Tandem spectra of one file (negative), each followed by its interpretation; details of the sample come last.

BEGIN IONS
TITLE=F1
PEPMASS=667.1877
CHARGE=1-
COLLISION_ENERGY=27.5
59.0137 5 C2H3O2-
71.0138 6 C3H3O2-
85.0295 18 C4H5O2-
96.9602 6
113.0246 3
119.0505 79 C8H7O-
125.0247 6 C6H5O3-
129.0196 7 C5H5O4-
135.0454 75 C8H7O2-
137.0240 3
163.0403 100 C9H7O3-
164.0436 4
167.0356 6 C8H7O4-
179.0352 85 C9H7O4-
191.0193 7 C6H7O7-
248.8252 2
325.0922 11
337.0575 3
341.0809 20
360.3610 3
428.1418 3
495.4466 4
505.1890 3
END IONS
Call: The ion is C30H35O17-.

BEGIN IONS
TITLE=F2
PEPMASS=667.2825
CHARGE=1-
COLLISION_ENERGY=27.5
57.0346 3
59.0139 22 C2H3O2-
71.0139 23 C3H3O2-
73.0296 4
75.0086 3
83.0139 4
85.0297 10 C4H5O2-
87.0089 6 C3H3O3-
88.9882 3
89.0245 13 C3H5O3-
93.0347 4
96.9602 20
97.0295 4
101.0247 12 C4H5O3-
113.0246 8 C5H5O3-
125.0247 9 C6H5O3-
137.0248 4 C7H5O3-
161.0454 3
165.1286 16 C11H17O-
183.1393 52 C11H19O2-
184.1419 3
227.1292 13 C12H19O4-
235.0829 3
397.1360 7 C15H25O12-
505.3399 4
569.0720 3
607.2612 100 C27H43O15- (C2H4O2 lost)
608.2633 13
END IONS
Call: Best ion formula, uncertain: C29H47O17-.

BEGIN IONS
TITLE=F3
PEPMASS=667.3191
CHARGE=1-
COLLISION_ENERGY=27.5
57.0345 2
59.0139 30 C2H3O2-
71.0139 21 C3H3O2-
73.0295 4
83.0140 3
85.0296 10 C4H5O2-
87.0089 3
89.0245 6 C3H5O3-
96.9603 2
101.0246 8 C4H5O3-
113.0248 5 C5H5O3-
119.0352 2
125.0247 2
257.2123 15 C15H29O3-
337.1088 2
401.2556 9 C21H37O7-
419.2653 33 C21H39O8-
420.2693 4
461.2762 100 C23H41O9-
462.2798 11
505.3378 3
607.3696 4
625.3824 3
END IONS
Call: The ion is C30H51O16-.

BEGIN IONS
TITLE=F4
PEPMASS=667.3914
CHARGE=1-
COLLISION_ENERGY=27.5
55.0187 2 C3H3O-
57.0345 2 C3H5O-
59.0139 42 C2H3O2-
71.0139 37 C3H3O2-
72.9932 3 C2HO3-
73.0295 8 C3H5O2-
83.0140 6 C4H3O2-
85.0296 15 C4H5O2-
87.0090 3 C3H3O3-
89.0245 18 C3H5O3-
95.0139 3 C5H3O2-
96.9602 2
99.0088 3 C4H3O3-
101.0246 30 C4H5O3-
111.0088 2 C5H3O3-
113.0246 15 C5H5O3-
119.0351 7 C4H7O4-
125.0244 2 C6H5O3-
129.0194 2 C5H5O4-
143.0352 2 C6H7O4-
161.0459 3 C6H9O5-
179.0563 2 C6H11O6-
505.3389 15 C26H49O9-
607.3688 13
625.3812 8 C30H57O13- (C2H2O lost)
626.3852 2
635.3157 3
667.3923 100 C32H59O14- (precursor)
END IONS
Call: The ion is C32H59O14-.

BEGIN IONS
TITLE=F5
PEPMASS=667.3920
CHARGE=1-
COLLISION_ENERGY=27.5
55.0188 4 C3H3O-
57.0346 2 C3H5O-
59.0139 19 C2H3O2-
61.9885 1
71.0139 23 C3H3O2-
72.9931 2 C2HO3-
73.0295 8 C3H5O2-
75.0086 1 C2H3O3-
83.0140 6 C4H3O2-
85.0296 15 C4H5O2-
87.0089 2 C3H3O3-
89.0245 6 C3H5O3-
95.0139 2 C5H3O2-
99.0090 4 C4H3O3-
101.0246 21 C4H5O3-
111.0089 5 C5H3O3-
113.0246 9 C5H5O3-
119.0357 2 C4H7O4-
125.0242 1
129.0198 1 C5H5O4-
133.0509 1 C5H9O4-
141.0194 1
159.0298 2 C6H7O5-
161.0456 2 C6H9O5-
343.2854 2 C20H39O4-
505.3384 15 C26H49O9-
506.3395 2
667.3919 100 C32H59O14- (precursor)
END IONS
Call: The ion is C32H59O14-.

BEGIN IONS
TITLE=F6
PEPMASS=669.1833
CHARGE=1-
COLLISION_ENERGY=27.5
59.0139 8 C2H3O2-
71.0140 5 C3H3O2-
85.0297 7 C4H5O2-
96.9602 4
108.0219 86 C6H4O2-•
109.0298 28 C6H5O2-
152.0117 100 C7H4O4-•
153.0197 51 C7H5O4-
174.0322 5
267.0657 6
279.0665 5 C17H11O4-
293.0468 3
297.0621 3
308.0677 5
309.0765 9 C18H13O5-
321.0752 6
323.0556 4
323.0925 7 C19H15O5-
338.0806 4
339.0877 5 C19H15O6-
353.1038 6 C20H17O6-
483.1299 5 C25H23O10-
533.1315 9 C25H25O13-
639.1727 40 C32H31O14- (CH2O lost)
640.1797 6
651.1726 49 C33H31O14- (H2O lost)
652.1732 9
669.1830 72 C33H33O15- (precursor)
END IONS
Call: C33H33O15-; most likely C33H34O15 as [M-H]-. No structure assigned.

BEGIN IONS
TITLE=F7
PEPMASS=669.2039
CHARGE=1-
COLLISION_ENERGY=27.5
59.0139 12 C2H3O2-
71.0139 17 C3H3O2-
72.9930 6 C2HO3-
75.0089 15 C2H3O3-
85.0296 16 C4H5O2-
87.0088 5 C3H3O3-
95.0141 4 C5H3O2-
99.0089 8 C4H3O3-
113.0247 14 C5H5O3-
121.0294 5 C7H5O2-
122.0377 5 C7H6O2-•
149.0246 25 C8H5O3-
150.0324 38 C8H6O3-•
151.0405 6 C8H7O3-
164.0480 18 C9H8O3-•
165.0558 36 C9H9O3-
179.0713 7 C10H11O3-
181.0506 4 C9H9O4-
195.0657 6 C10H11O4-
208.0383 5 C10H8O5-•
223.0610 16 C11H11O5-
249.0617 27 C9H13O8-
267.0718 5 C9H15O9-
411.1311 5 C19H23O10-
472.1237 9 C20H24O13-•
473.1299 9 C20H25O13-
651.1902 4
669.2039 100 C30H37O17- (precursor)
END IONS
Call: C30H37O17-; most likely C30H38O17 as [M-H]-. No structure assigned.

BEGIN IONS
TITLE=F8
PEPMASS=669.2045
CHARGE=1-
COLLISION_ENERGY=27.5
59.0138 13 C2H3O2-
71.0139 16 C3H3O2-
72.9931 7 C2HO3-
75.0088 17 C2H3O3-
85.0296 19 C4H5O2-
87.0087 5 C3H3O3-
95.0141 5 C5H3O2-
99.0089 10 C4H3O3-
113.0246 16 C5H5O3-
121.0299 7 C7H5O2-
122.0376 6 C7H6O2-•
149.0246 27 C8H5O3-
150.0325 50 C8H6O3-•
151.0401 5 C8H7O3-
163.0402 6 C9H7O3-
164.0482 19 C9H8O3-•
165.0559 42 C9H9O3-
179.0717 11 C10H11O3-
180.0435 4
195.0665 8 C10H11O4-
205.0513 5 C11H9O4-
208.0381 7 C10H8O5-•
223.0616 17 C11H11O5-
249.0616 26 C9H13O8-
267.0730 6 C9H15O9-
472.1213 12
473.1297 12 C20H25O13-
669.2039 100 C30H37O17- (precursor)
END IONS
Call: C30H37O17-; most likely C30H38O17 as [M-H]-. No structure assigned.

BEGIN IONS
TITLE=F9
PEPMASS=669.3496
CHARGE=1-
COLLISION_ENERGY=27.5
59.0138 5 C2H3O2-
71.0138 4
83.0504 5 C5H7O-
89.0246 2
101.0247 3
163.1129 4 C11H15O-
167.1080 2
171.1026 3
179.1441 2
195.1391 7 C12H19O2-
205.1233 7 C13H17O2-
209.1184 100 C12H17O3-
210.1217 6
223.1341 72 C13H19O3-
224.1378 4
227.1289 14 C12H19O4-
235.0824 3
253.0930 9 C9H17O8-
261.1495 2
459.2250 5 C22H35O10-
END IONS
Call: Best ion formula, uncertain: C34H53O13-.

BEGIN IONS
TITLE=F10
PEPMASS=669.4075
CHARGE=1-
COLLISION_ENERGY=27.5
55.0189 3 C3H3O-
57.0345 3 C3H5O-
59.0139 20 C2H3O2-
61.9884 3
71.0139 24 C3H3O2-
72.9933 4 C2HO3-
73.0296 7 C3H5O2-
75.0088 2 C2H3O3-
78.9591 1
83.0140 6 C4H3O2-
85.0296 17 C4H5O2-
87.0089 3 C3H3O3-
88.9880 2 C2HO4-
89.0246 8 C3H5O3-
95.0139 3 C5H3O2-
96.9601 2
99.0089 4 C4H3O3-
101.0245 20 C4H5O3-
111.0090 4 C5H3O3-
113.0246 9 C5H5O3-
119.0351 2 C4H7O4-
129.0194 2 C5H5O4-
159.0296 1 C6H7O5-
161.0455 2 C6H9O5-
191.0202 2 C6H7O7-
345.3006 2
507.3541 10 C26H51O9-
669.4072 100 C32H61O14- (precursor)
END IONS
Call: The ion is C32H61O14-.

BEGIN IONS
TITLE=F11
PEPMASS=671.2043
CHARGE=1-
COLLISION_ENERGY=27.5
71.0139 9 C3H3O2-
73.0296 2
85.0296 4
101.0245 5 C4H5O3-
109.0298 2
113.0246 4
121.0300 2
122.0375 100 C7H6O2-•
123.0461 9 C7H7O2-
137.0246 2
161.0457 12 C6H9O5-
165.0559 6 C9H9O3-
177.0556 2
285.0981 5 C13H17O7-
329.0880 56 C14H17O9-
330.0915 3
END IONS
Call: Level 4: C26H39O20-.

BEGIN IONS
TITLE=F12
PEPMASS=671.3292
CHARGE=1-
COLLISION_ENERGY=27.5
59.0139 11 C2H3O2-
71.0139 6 C3H3O2-
81.0346 3
83.0504 7 C5H7O-
89.0246 4
97.0297 5 C5H5O2-
101.0246 6 C4H5O3-
109.0660 19 C7H9O-
113.0246 4
125.0975 3
135.0820 3
163.1131 16 C11H15O-
171.1027 5 C9H15O3-
181.1234 4 C11H17O2-
207.1028 55 C12H15O3-
209.1185 100 C12H17O3-
210.1219 6
225.1134 34 C12H17O4-
227.1289 13 C12H19O4-
235.0829 4
253.0930 10 C9H17O8-
399.2190 5 C24H31O5-
417.2289 7 C24H33O6-
461.2032 10 C21H33O11-
635.3082 11 C33H47O12- (2 H2O lost)
653.3183 15 C33H49O13- (H2O lost)
654.3230 3
671.3275 24 C33H51O14- (precursor)
END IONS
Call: C33H51O14-; most likely C33H52O14 as [M-H]-. No structure assigned.

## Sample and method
Study organism: Rhynchosia volubilis
Instrument: Q Exactive
Project: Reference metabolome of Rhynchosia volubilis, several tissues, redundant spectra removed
